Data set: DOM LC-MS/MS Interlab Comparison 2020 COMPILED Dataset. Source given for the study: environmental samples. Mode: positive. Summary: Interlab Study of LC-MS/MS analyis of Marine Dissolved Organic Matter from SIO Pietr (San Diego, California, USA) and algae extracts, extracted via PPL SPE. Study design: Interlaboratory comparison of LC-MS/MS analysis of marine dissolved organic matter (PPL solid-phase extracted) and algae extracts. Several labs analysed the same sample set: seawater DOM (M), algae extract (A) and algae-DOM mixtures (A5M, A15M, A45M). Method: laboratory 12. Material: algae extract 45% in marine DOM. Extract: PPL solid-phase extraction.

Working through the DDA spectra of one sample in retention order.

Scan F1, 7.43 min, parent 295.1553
major: 81.0710 [C6H9+] 93.0708 [C7H9+] 95.0865 [C7H11+] 105.0708 [C8H9+ loss of C8H14O5] 107.0865 [C8H11+ loss of C8H12O5] 109.0658 [C7H9O+ loss of C9H14O4] 109.1020 [C8H13+ loss of C8H10O5] 111.0450 [C6H7O2+ loss of C10H16O3] 119.0864 [C9H11+ loss of C7H12O5] 121.1019 123.0812 133.1020 161.0968 [C11H13O+ loss of C5H10O4] 175.1128 [C12H15O+ loss of C4H8O4] 189.0918 [C12H13O2+ loss of C4H10O3] 189.1284 [C13H17O+ loss of C3H6O4] 217.1234 [C14H17O2+ loss of C2H6O3] 231.1383 [C15H19O2+ loss of CH2O2 + H2O] 235.1317 249.1483 277.1451 [C16H21O4+ loss of H2O] 295.1564 [precursor]
Ion C16H23O5+, likely [M+H]+ of C16H22O5; structure open. (p = 0.85)

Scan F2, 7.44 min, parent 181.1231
major: 55.0554 [C4H7+ loss of C7H10O2] 57.0710 [C4H9+ loss of C7H8O2] 83.0866 [C6H11+ loss of C5H6O2] 93.0708 [C7H9+ loss of C4H8O2] 97.1021 [C7H13+ loss of C4H4O2] 98.1054 107.0864 [C8H11+ loss of C3H6O2] 121.0655 [C8H9O+ loss of C3H8O] 121.1019 123.0811 125.0967 [C8H13O+ loss of C3H4O] 135.1174 [C10H15+ loss of CH2O2] 163.1123 [C11H15O+ loss of H2O] 181.1228 [precursor]
moderate: 79.0553 [C6H7+ loss of C5H10O2] 81.0709 [C6H9+ loss of C5H8O2] 83.0502 [C5H7O+ loss of C6H10O] 84.0899 86.0610 95.0865 [C7H11+ loss of C4H6O2] 125.0604 [C7H9O2+ loss of C4H8] 135.0810
Ion formula C11H17O2+; adduct and structure open. (p = 1.00)

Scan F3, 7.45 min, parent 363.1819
major: 69.0345 [C4H5O+] 81.0709 [C6H9+] 95.0865 [C7H11+] 107.0865 [C8H11+] 109.0657 [C7H9O+] 109.1021 [C8H13+] 120.0583 [C8H8O+•] 123.0812 171.1176 [C13H15+ loss of C7H12O6] 183.1180 [C14H15+ loss of C6H12O6] 187.1128 [C13H15O+ loss of C7H12O5] 199.1127 [C14H15O+ loss of C6H12O5] 201.1280 [C14H17O+ loss of C6H10O5] 229.1237 [C15H17O2+ loss of C5H10O4] 257.1542 [C17H21O2+ loss of C3H6O4] 285.1505 [C18H21O3+ loss of C2H6O3] 299.1653 [C19H23O3+ loss of CH2O2 + H2O] 303.1620 [C18H23O4+ loss of C2H4O2] 317.1762 [C19H25O4+ loss of CH2O2] 327.1572 345.1711 [C20H25O5+ loss of H2O] 363.1827 [precursor]
Ion C20H27O6+, likely [M+H]+ of C20H26O6; structure open. (p = 0.84)

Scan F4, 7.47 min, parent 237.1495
major: 81.0710 [C6H9+ loss of C8H12O3] 83.0503 [C5H7O+ loss of C9H14O2] 93.0709 [C7H9+ loss of C7H12O3] 95.0865 [C7H11+ loss of C7H10O3] 107.0865 [C8H11+ loss of C6H10O3] 111.0449 119.0863 [C9H11+ loss of C5H10O3] 121.1019 123.0813 131.0862 [C10H11+ loss of C4H10O3] 135.0813 149.0968 [C10H13O+ loss of C4H8O2] 159.1177 [C12H15+ loss of C2H6O3] 161.0968 [C11H13O+ loss of C3H8O2] 163.1124 [C11H15O+ loss of C3H6O2] 177.0918 177.1280 [C12H17O+ loss of C2H4O2] 179.1075 [C11H15O2+ loss of C3H6O] 191.1073 [C12H15O2+ loss of C2H6O] 219.1026 219.1383 [C14H19O2+ loss of H2O] 237.1476 [precursor]
Level 3: related to the [M+H-2H2O]+ ion of Dihydroartemisinin, CC1CCC2C(C)C(O)OC3OC4(C)CCC1C32OO4, with -C (-12.0000 Da). (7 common, 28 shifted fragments) That gives C14H21O3+. The link is tentative.

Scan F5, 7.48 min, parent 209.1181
major: 109.0656 [C7H9O+ loss of C5H8O2] 109.1020 [C8H13+ loss of C4H4O3] 123.0812 135.0810 149.0967 [C10H13O+ loss of C2H4O2] 191.1438 209.1178 [precursor]
moderate: 93.0708 [C7H9+ loss of C5H8O3] 95.0865 [C7H11+ loss of C5H6O3] 107.0864 [C8H11+ loss of C4H6O3] 121.0655 [C8H9O+ loss of C4H8O2] 121.1019 123.1176 [C9H15+ loss of C3H2O3] 131.0862 [C10H11+ loss of C2H6O3] 135.1174 [C10H15+ loss of C2H2O3] 145.1017 [C11H13+ loss of CH2O2 + H2O] 149.1331 153.0916 [C9H13O2+ loss of C3H4O] 163.1124 [C11H15O+ loss of CH2O2] 167.1074 [C10H15O2+ loss of C2H2O] 173.1332 191.1075 [C12H15O2+ loss of H2O]
Ion formula C12H17O3+; adduct and structure open. (p = 0.99)

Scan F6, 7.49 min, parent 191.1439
major: 109.0657 [C7H9O+ loss of C6H10] 109.1020 [C8H13+ loss of C5H6O] 131.0862 [C10H11+ loss of C3H8O] 135.0811 173.1332 [C13H17+ loss of H2O] 191.1437 [precursor]
moderate: 71.0503 [C4H7O+ loss of C9H12] 93.0709 [C7H9+ loss of C6H10O] 95.0501 [C6H7O+ loss of C7H12] 95.0865 [C7H11+ loss of C6H8O] 105.0707 [C8H9+ loss of C5H10O] 107.0864 [C8H11+ loss of C5H8O] 119.0863 [C9H11+ loss of C4H8O] 121.1020 123.0812 133.1018 145.1018 [C11H13+ loss of C2H6O] 147.1175 [C11H15+ loss of C2H4O] 149.0968 [C10H13O+ loss of C3H6] 149.1331 [C11H17+ loss of C2H2O] 163.0760 163.1124 [C11H15O+ loss of C2H4]
Ion formula C13H19O+; adduct and structure open. (p = 1.00)

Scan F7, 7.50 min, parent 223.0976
major: 149.0603 [C9H9O2+ loss of C3H6O2]
moderate: 93.0708 [C7H9+ loss of C5H6O4] 107.0500 [C7H7O+ loss of C5H8O3] 107.0863 [C8H11+ loss of C4H4O4] 121.0656 [C8H9O+ loss of C4H6O3] 121.1019 123.0812 135.0811 150.0638 163.0760 [C10H11O2+ loss of C2H4O2] 163.1123 165.0553 [C9H9O3+ loss of C3H6O] 177.1280 181.0867 [C10H13O3+ loss of C2H2O] 191.0707 [C11H11O3+ loss of CH4O] 205.1224 223.0965 [precursor]
minor: 79.0553 [C6H7+ loss of C6H8O4] 95.0865 [C7H11+ loss of C5H4O4] 149.0962 [C10H13O+ loss of C2H2O3] 177.0917 [C11H13O2+ loss of CH2O2] 205.0866 [C12H13O3+ loss of H2O]
Ion formula C12H15O4+; adduct and structure open. (p = 1.00)

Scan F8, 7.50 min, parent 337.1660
major: 73.0659 [C4H9O+] 145.0867 [C7H13O3+ loss of C11H12O3] 259.1337 [C16H19O3+ loss of C2H6O3] 319.1553 [C18H23O5+ loss of H2O] 337.1651 [precursor]
moderate: 81.0710 [C6H9+] 83.0502 [C5H7O+] 87.0450 [C4H7O2+] 95.0865 [C7H11+] 107.0863 [C8H11+] 109.0656 [C7H9O+] 119.0866 [C9H11+] 123.0812 133.1018 145.1017 [C11H13+ loss of C7H12O6] 171.1176 [C13H15+ loss of C5H10O6] 231.1024 [C14H15O3+ loss of C4H10O3] 231.1382 [C15H19O2+ loss of C3H6O4] 273.1497 [C17H21O3+ loss of CH2O2 + H2O] 291.1608 [C17H23O4+ loss of CH2O2] 301.1447 [C18H21O4+ loss of 2 H2O] 320.2226
Ion C18H25O6+, likely [M+H]+ of C18H24O6; structure open. (p = 0.84)

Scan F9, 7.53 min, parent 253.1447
major: 81.0710 [C6H9+ loss of C8H12O4] 95.0502 [C6H7O+ loss of C8H14O3] 95.0865 [C7H11+ loss of C7H10O4] 107.0864 [C8H11+ loss of C6H10O4] 109.1022 [C8H13+ loss of C6H8O4] 113.0605 [C6H9O2+ loss of C8H12O2] 119.0864 [C9H11+ loss of C5H10O4] 121.0657 [C8H9O+ loss of C6H12O3] 121.1020 123.0813 133.1017 149.0969 [C10H13O+ loss of C4H8O3] 161.0718 163.0759 [C10H11O2+ loss of C4H10O2] 175.1126 [C12H15O+ loss of C2H6O3] 193.1244 [C12H17O2+ loss of C2H4O2] 198.0817 207.1384 [C13H19O2+ loss of CH2O2] 221.0943 221.1194 [C13H17O3+ loss of CH4O] 235.1329 [C14H19O3+ loss of H2O] 253.1455 [precursor]
Ion formula C14H21O4+; adduct and structure open. (p = 1.00)

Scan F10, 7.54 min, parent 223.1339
major: 149.0604 [C9H9O2+ loss of C4H10O]
moderate: 93.0709 [C7H9+ loss of C6H10O3] 107.0501 [C7H7O+ loss of C6H12O2] 107.0865 [C8H11+ loss of C5H8O3] 121.0656 [C8H9O+ loss of C5H10O2] 135.0812 150.0640 163.0760 [C10H11O2+ loss of C3H8O] 163.1124 [C11H15O+ loss of C2H4O2] 165.0555 [C9H9O3+ loss of C4H10] 177.1281 [C12H17O+ loss of CH2O2] 181.0867 [C10H13O3+ loss of C3H6] 191.0711 205.1228 [C13H17O2+ loss of H2O] 223.1311
minor: 121.1020 123.0812 204.1756 205.0870
Ion formula C13H19O3+; adduct and structure open. (p = 1.00)

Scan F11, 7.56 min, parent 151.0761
major: 105.0708 [C8H9+ loss of CH2O2] 123.0812
moderate: 67.0554 [C5H7+ loss of C4H4O2] 79.0553 [C6H7+ loss of C3H4O2] 81.0709 [C6H9+ loss of C3H2O2] 95.0865 [C7H11+ loss of C2O2] 124.0844 151.0760 [precursor]
Ion formula C9H11O2+; adduct and structure open. (p = 1.00)

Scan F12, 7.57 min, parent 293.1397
major: 81.0710 [C6H9+] 93.0709 [C7H9+] 95.0865 [C7H11+ loss of C9H10O5] 107.0865 [C8H11+ loss of C8H10O5] 109.1020 [C8H13+ loss of C8H8O5] 119.0864 [C9H11+ loss of C7H10O5] 121.1021 123.0813 133.1018 145.1018 [C11H13+ loss of C5H8O5] 159.1175 [C12H15+ loss of C4H6O5] 173.0970 [C12H13O+ loss of C4H8O4] 187.1127 [C13H15O+ loss of C3H6O4] 205.1233 [C13H17O2+ loss of C3H4O3] 215.1077 [C14H15O2+ loss of C2H6O3] 219.1381 [C14H19O2+ loss of C2H2O3] 229.1231 [C15H17O2+ loss of CH2O2 + H2O] 233.1169 247.1336 [C15H19O3+ loss of CH2O2] 275.1299 [C16H19O4+ loss of H2O] 275.1658 293.1398 [precursor]
Ion formula C16H21O5+; adduct and structure open. (p = 0.98).
Ranked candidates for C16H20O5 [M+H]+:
  CC1C2(C)C(=O)OCC2(C)C23CC4OC4(C)C12CC(=O)O3 0.06
  C#CC1C(=O)OC2OC3(C)CCC4C(C)CCC1C24OO3 0.04
  not listed 0.90

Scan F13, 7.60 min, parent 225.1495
major: 93.0709 [C7H9+ loss of C6H12O3] 95.0865 [C7H11+ loss of C6H10O3] 105.0708 [C8H9+ loss of C5H12O3] 107.0864 [C8H11+ loss of C5H10O3] 109.0657 [C7H9O+ loss of C6H12O2] 111.0449 [C6H7O2+ loss of C7H14O] 119.0863 [C9H11+ loss of C4H10O3] 123.0812 133.1018 147.0811 [C10H11O+ loss of C3H10O2] 161.0968 [C11H13O+ loss of C2H8O2] 165.0556 165.0918 [C10H13O2+ loss of C3H8O] 179.1074 [C11H15O2+ loss of C2H6O] 189.0919 207.1024 207.1381 [C13H19O2+ loss of H2O] 225.1503 [precursor]
moderate: 81.0710 [C6H9+ loss of C7H12O3] 109.1021 [C8H13+ loss of C5H8O3] 137.0967 [C9H13O+ loss of C4H8O2] 151.1124 [C10H15O+ loss of C3H6O2]
Ion formula C13H21O3+; adduct and structure open. (p = 1.00)

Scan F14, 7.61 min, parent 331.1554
major: 81.0711 [C6H9+] 85.0295 [C4H5O2+] 93.0709 [C7H9+] 95.0865 [C7H11+] 107.0865 [C8H11+] 109.0657 [C7H9O+] 119.0864 [C9H11+] 121.1021 133.1018 145.1018 [C11H13+ loss of C8H10O5] 157.1019 [C12H13+ loss of C7H10O5] 159.1174 [C12H15+ loss of C7H8O5] 169.0868 [C9H13O3+ loss of C10H10O2] 171.1177 [C13H15+ loss of C6H8O5] 173.0972 [C12H13O+ loss of C7H10O4] 225.1287 [C16H17O+ loss of C3H6O4] 271.1353 [C17H19O3+ loss of C2H4O2] 285.1500 [C18H21O3+ loss of CH2O2] 285.1862 313.1455 [C19H21O4+ loss of H2O] 313.1817 331.1562 [precursor]
Ion formula C19H23O5+; adduct and structure open. (p = 1.00)

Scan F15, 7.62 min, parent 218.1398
major: 123.0812 151.0760 [C9H11O2+ loss of CH9NO2]
moderate: 81.0710 [C6H9+ loss of C4H11NO4] 95.0865 [C7H11+ loss of C3H9NO4] 105.0708 [C8H9+ loss of C2H11NO4] 111.0449 [C6H7O2+ loss of C4H13NO2] 119.0863 [C9H11+ loss of CH9NO4] 131.0862 145.1019 155.0711 [C8H11O3+ loss of C2H9NO] 157.1017 159.0812 159.1176 161.0967 173.0814 [C8H13O4+ loss of C2H7N] 173.0967 173.1331 177.0916 178.1002 183.1025 [C10H15O3+ loss of H2O + NH3] 201.0913 201.1122 [C10H17O4+ loss of NH3]
Ion C10H20NO4+, likely [M+NH4]+ of C10H16O4; structure open. (p = 1.00)

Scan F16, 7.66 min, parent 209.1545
major: 107.0864 [C8H11+ loss of C5H10O2] 109.0656 [C7H9O+ loss of C6H12O] 109.1020 [C8H13+ loss of C5H8O2] 121.1019 123.0811 135.0810 149.0968 [C10H13O+ loss of C3H8O] 163.1124 [C11H15O+ loss of C2H6O] 191.1073 191.1437 [C13H19O+ loss of H2O] 209.1546 [precursor]
moderate: 81.0709 [C6H9+ loss of C7H12O2] 93.0708 [C7H9+ loss of C6H12O2] 95.0865 [C7H11+ loss of C6H10O2] 123.1175 [C9H15+ loss of C4H6O2] 131.0862 [C10H11+ loss of C3H10O2] 135.1174 [C10H15+ loss of C3H6O2] 139.1124 [C9H15O+ loss of C4H6O] 145.1018 [C11H13+ loss of C2H8O2] 149.1331 [C11H17+ loss of C2H4O2] 151.0759 [C9H11O2+ loss of C4H10] 167.1073 [C10H15O2+ loss of C3H6]
Ion formula C13H21O2+; adduct and structure open. (p = 1.00)

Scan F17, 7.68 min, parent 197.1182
major: 91.0552 [C7H7+ loss of C4H10O3] 119.0863 [C9H11+ loss of C2H6O3] 123.0812 137.0967 [C9H13O+ loss of C2H4O2] 165.0917 [C10H13O2+ loss of CH4O] 179.1074 [C11H15O2+ loss of H2O] 197.1174 [precursor]
moderate: 57.0711 [C4H9+ loss of C7H8O3] 67.0554 [C5H7+ loss of C6H10O3] 81.0709 [C6H9+ loss of C5H8O3] 93.0708 [C7H9+ loss of C4H8O3] 95.0865 [C7H11+ loss of C4H6O3] 105.0708 [C8H9+ loss of C3H8O3] 107.0865 [C8H11+ loss of C3H6O3] 109.0657 [C7H9O+ loss of C4H8O2] 109.1020 [C8H13+ loss of C3H4O3] 123.0448 [C7H7O2+ loss of C4H10O] 133.1018 137.0605 [C8H9O2+ loss of C3H8O] 147.0810 [C10H11O+ loss of CH6O2] 151.1124 [C10H15O+ loss of CH2O2] 161.0968 [C11H13O+ loss of 2 H2O]
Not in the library, but it fragments like Methyl jasmonate (CCC=CCC1C(=O)CCC1CC(=O)OC) offset by -28.0313 = -C2H4. 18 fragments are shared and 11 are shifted. Likely C11H16O3, observed as [M+H]+. Treat the relationship as a lead only.

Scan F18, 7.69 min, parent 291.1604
major: 95.0864 [C7H11+ loss of C10H12O4] 107.0864 [C8H11+ loss of C9H12O4] 109.0656 [C7H9O+ loss of C10H14O3] 119.0861 [C9H11+ loss of C8H12O4] 121.1019 123.0813 135.0810 145.1018 [C11H13+ loss of C6H10O4] 157.1019 [C12H13+ loss of C5H10O4] 159.1172 [C12H15+ loss of C5H8O4] 161.0968 [C11H13O+ loss of C6H10O3] 171.1173 [C13H15+ loss of C4H8O4] 185.1331 [C14H17+ loss of C3H6O4] 203.1077 [C13H15O2+ loss of C4H8O2] 217.1230 [C14H17O2+ loss of C3H6O2] 231.1021 [C14H15O3+ loss of C3H8O] 231.1383 [C15H19O2+ loss of C2H4O2] 245.1173 [C15H17O3+ loss of C2H6O] 245.1546 [C16H21O2+ loss of CH2O2] 273.1499 [C17H21O3+ loss of H2O] 273.1862 291.1613 [precursor]
Ion formula C17H23O4+; adduct and structure open. (p = 0.99)

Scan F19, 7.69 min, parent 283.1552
major: 93.0709 [C7H9+ loss of C8H14O5] 95.0865 [C7H11+ loss of C8H12O5] 97.0658 [C6H9O+ loss of C9H14O4] 99.0451 [C5H7O2+ loss of C10H16O3] 107.0864 [C8H11+ loss of C7H12O5] 109.0657 [C7H9O+ loss of C8H14O4] 111.0814 [C7H11O+ loss of C8H12O4] 113.0606 [C6H9O2+ loss of C9H14O3] 119.0863 [C9H11+ loss of C6H12O5] 121.1020 123.0812 125.0967 [C8H13O+ loss of C7H10O4] 137.0968 [C9H13O+ loss of C6H10O4] 177.1280 [C12H17O+ loss of C3H6O4] 181.0871 [C10H13O3+ loss of C5H10O2] 181.1229 [C11H17O2+ loss of C4H6O3] 205.1229 [C13H17O2+ loss of C2H6O3] 207.1018 [C12H15O3+ loss of C3H8O2] 223.1320 225.1118 247.1333 [C15H19O3+ loss of 2 H2O] 265.1440 [C15H21O4+ loss of H2O]
Ion C15H23O5+, likely [M+H]+ of C15H22O5; structure open. (p = 0.92)

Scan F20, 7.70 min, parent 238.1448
major: 238.1447 [precursor]
moderate: 81.0709 [C6H9+ loss of C7H11NO3] 85.0294 [C4H5O2+ loss of C9H15NO] 95.0865 [C7H11+ loss of C6H9NO3] 97.0657 [C6H9O+ loss of C7H11NO2] 107.0864 [C8H11+ loss of C5H9NO3] 109.0656 [C7H9O+ loss of C6H11NO2] 109.1021 [C8H13+ loss of C5H7NO3] 111.0449 [C6H7O2+ loss of C7H13NO] 111.0813 [C7H11O+ loss of C6H9NO2] 119.0863 [C9H11+ loss of C4H9NO3] 121.1019 123.0812 125.0968 [C8H13O+ loss of C5H7NO2] 133.1019 137.0967 [C9H13O+ loss of C4H7NO2] 161.0969 [C11H13O+ loss of C2H7NO2] 179.1074 [C11H15O2+ loss of C2H5NO] 220.1338 [C13H18NO2+ loss of H2O] 221.1180 [C13H17O3+ loss of NH3] 221.1538 222.1134 [C12H16NO3+ loss of CH4]
Ion formula C13H20NO3+; adduct and structure open. (p = 1.00)

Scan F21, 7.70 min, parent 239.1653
major: 57.0710 [C4H9+ loss of C10H14O3] 71.0866 [C5H11+ loss of C9H12O3] 81.0710 [C6H9+ loss of C8H14O3] 85.0294 [C4H5O2+ loss of C10H18O] 95.0865 [C7H11+ loss of C7H12O3] 97.0657 [C6H9O+ loss of C8H14O2] 109.1020 [C8H13+ loss of C6H10O3] 111.0449 [C6H7O2+ loss of C8H16O] 111.0813 [C7H11O+ loss of C7H12O2] 119.0863 [C9H11+ loss of C5H12O3] 123.0811 125.0968 [C8H13O+ loss of C6H10O2] 137.0967 [C9H13O+ loss of C5H10O2] 161.0967 [C11H13O+ loss of C3H10O2] 179.1074 [C11H15O2+ loss of C3H8O] 183.1751 [C12H23O+ loss of C2O2] 193.1597 [C13H21O+ loss of CH2O2] 194.1544 207.1024 221.1181 221.1540 [C14H21O2+ loss of H2O] 239.1655 [precursor]
Ion formula C14H23O3+; adduct and structure open. (p = 1.00)

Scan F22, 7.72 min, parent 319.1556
major: 91.0551 [C7H7+] 171.1177 [C13H15+ loss of C5H8O5] 213.1284 [C15H17O+ loss of C3H6O4] 255.1396 [C17H19O2+ loss of CH2O2 + H2O] 259.1345 [C16H19O3+ loss of C2H4O2] 273.1498 [C17H21O3+ loss of CH2O2] 301.1451 [C18H21O4+ loss of H2O] 301.1811 319.1555 [precursor]
moderate: 107.0863 [C8H11+] 109.1020 [C8H13+] 119.0863 [C9H11+] 121.1021 123.0811 145.1020 [C11H13+ loss of C7H10O5] 157.1019 [C12H13+ loss of C6H10O5] 161.0964 [C11H13O+ loss of C7H10O4] 217.1232 [C14H17O2+ loss of C4H6O3] 227.1439 [C16H19O+ loss of C2H4O4] 231.1383 [C15H19O2+ loss of C3H4O3] 241.1233 [C16H17O2+ loss of C2H6O3] 273.1856
Ion C18H23O5+, likely [M+H]+ of C18H22O5; structure open. (p = 0.84).
Ranked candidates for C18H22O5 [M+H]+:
  3-hydroxy-5,17-dioxo-4,5-secoestra-2,10-diene-3-oic acid, CC12CCC3C(=CC=C(O)C(=O)O)C(=O)CCC3C1CCC2=O 0.15
  Laurycolactone A, CC1=CC(=O)C2(C)C1CC(=O)C1(C)C3C(=O)OC(C3C)C(O)C21 0.09
  CC12CCC3C(CCC45OC4C(=O)C4OC4C35O)C1CCC2=O 0.03
  not listed 0.73

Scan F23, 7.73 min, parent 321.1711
major: 69.0710 [C5H9+] 91.0552 [C7H7+] 93.0708 [C7H9+] 95.0865 [C7H11+] 101.0605 [C5H9O2+] 107.0864 [C8H11+] 109.0655 [C7H9O+] 119.0864 [C9H11+] 121.1017 135.0812 145.1017 [C11H13+ loss of C7H12O5] 173.0971 [C12H13O+ loss of C6H12O4] 187.1125 [C13H15O+ loss of C5H10O4] 215.1078 [C14H15O2+ loss of C4H10O3] 243.1392 [C16H19O2+ loss of C2H6O3] 257.1547 [C17H21O2+ loss of CH2O2 + H2O] 261.1487 [C16H21O3+ loss of C2H4O2] 275.1656 [C17H23O3+ loss of CH2O2] 285.1499 [C18H21O3+ loss of 2 H2O] 303.1605 [C18H23O4+ loss of H2O] 321.1715 [precursor]
moderate: 81.0710 [C6H9+]
Ion C18H25O5+, likely [M+H]+ of C18H24O5; structure open. (p = 0.90)

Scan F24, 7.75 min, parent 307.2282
major: 67.0554 [C5H7+] 71.0867 [C5H11+] 81.0709 [C6H9+] 93.0709 [C7H9+] 95.0501 [C6H7O+] 95.0865 [C7H11+] 99.0815 [C6H11O+] 105.0708 [C8H9+] 107.0864 [C8H11+] 109.1020 [C8H13+ loss of C11H18O3] 119.0863 [C9H11+ loss of C10H20O3] 121.1019 123.0812 125.0968 [C8H13O+ loss of C11H18O2] 133.1019 149.0967 [C10H13O+ loss of C9H18O2] 151.1124 [C10H15O+ loss of C9H16O2] 159.1176 [C12H15+ loss of C7H16O3] 161.0968 [C11H13O+ loss of C8H18O2] 177.1281 [C12H17O+ loss of C7H14O2] 275.2016 [C18H27O2+ loss of CH4O] 289.1446
Best ion formula, uncertain: C19H31O3+. (p = 0.88)

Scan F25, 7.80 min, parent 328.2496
major: 95.0865 123.0812 140.1076 [C8H14NO+ loss of C10H20O3] 141.0917 158.1183 [C8H16NO2+ loss of C10H18O2] 176.1288 [C8H18NO3+ loss of C10H16O] 328.2505 [precursor]
moderate: 67.0554 69.0710 81.0710 83.0865 88.0401 93.0709 98.0609 98.0974 99.0814 107.0863 [C8H11+] 112.1129 [C7H14N+] 121.1020 135.1176 [C10H15+ loss of C8H19NO4] 159.1210 311.2236
Level 3: C18H33NO4 | [M+H]+ | CC(C)CC1NC(=O)CCCCCCCC(C)OC(=O)CC1O or isomer
